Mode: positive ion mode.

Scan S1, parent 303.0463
169.0237/87 C9H6NaO2+
157.0086/198 C4H6NaO5+
148.0448/107
147.0414/1000
143.1152/69
120.0499/51
119.0477/274 C8H7O+
91.0526/44
C13H12NaO7+; most likely C13H12O7 as [M+Na]+. No structure assigned. Class: Cinnamic acids and derivatives. Retention 215 s.
Possible structures for C13H12O7 [M+Na]+ (probability): 2-(p-coumaroyl)malic acid, O=C(O)CC(OC(=O)C=Cc1ccc(O)cc1)C(=O)O, p=49%; O=C(O)CC(O)C(=O)OC(=O)C=Cc1ccc(O)cc1, p=5%; none of these, p=46%

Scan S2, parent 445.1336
178.0569/124
177.0531/1000 C10H9O3+
145.0266/304 C9H5O2+
C19H25O12+; most likely C19H24O12 as [M+H]+. No structure assigned. Class: Organooxygen compounds. Retention 208 s.

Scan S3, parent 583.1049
304.0483/158
303.0462/1000
170.0280/60
169.0242/536 C9H6NaO2+
157.0090/792 C4H6NaO5+
148.0459/59
147.0417/437
119.0473/41
Ion formula C26H24NaO14+; adduct and structure open. Class: Cinnamic acids and derivatives. Retention 217 s.

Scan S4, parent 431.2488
262.1461/44
261.1419/389 C11H21N2O5+
215.1361/46 C10H19N2O3+
201.1227/66
173.0900/102 C7H13N2O3+
171.1113/309 C8H15N2O2+
148.0585/342 C5H10NO4+
144.1176/70
143.1156/1000 C7H15N2O+
136.0749/77 C8H10NO+
130.0461/44
129.1004/59 C6H13N2O+
120.0796/80 C8H10N+
110.0701/72 C5H8N3+
86.0946/608 C5H12N+
C19H35N4O7+; most likely C19H34N4O7 as [M+H]+. No structure assigned. Retention 206 s.

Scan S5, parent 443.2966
443.2967/1000 C20H39N6O5+ precursor
425.2860/18
288.2029/46
272.1776/42
271.1755/281
269.1855/21
229.1543/19
199.1783/15 C11H23N2O+
177.0539/32
176.1167/30
175.1170/356 C6H15N4O2+
158.0909/111 C6H12N3O2+
157.1075/19 C6H13N4O+
156.1082/96
133.0956/21 C5H13N2O2+
130.0953/20 C5H12N3O+
129.1067/21
128.1050/227 C7H14NO+
116.0689/47 C5H10NO2+
115.0847/25 C5H11N2O+
112.0852/22 C5H10N3+
87.0982/14
86.0951/217 C5H12N+
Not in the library, but it fragments like IIR (CCC(C)C(N)C(=O)NC(C(=O)NC(CCCN=C(N)N)C(=O)O)C(C)CC) offset by +42.0106 = +C2H2O. Formula C20H38N6O5, [M+H]+. The formula is firmer than the structure. Retention 211 s.

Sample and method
Source given for the study: food metagenome
Mass spectrometer: maXis
Preparation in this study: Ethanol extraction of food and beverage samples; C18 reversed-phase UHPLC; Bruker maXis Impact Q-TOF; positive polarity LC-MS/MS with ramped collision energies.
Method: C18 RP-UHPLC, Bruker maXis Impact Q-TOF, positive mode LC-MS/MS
Material: food and beverage
Extract: ethanol
Title: Global Foodomics dataset 3500
Tags: food
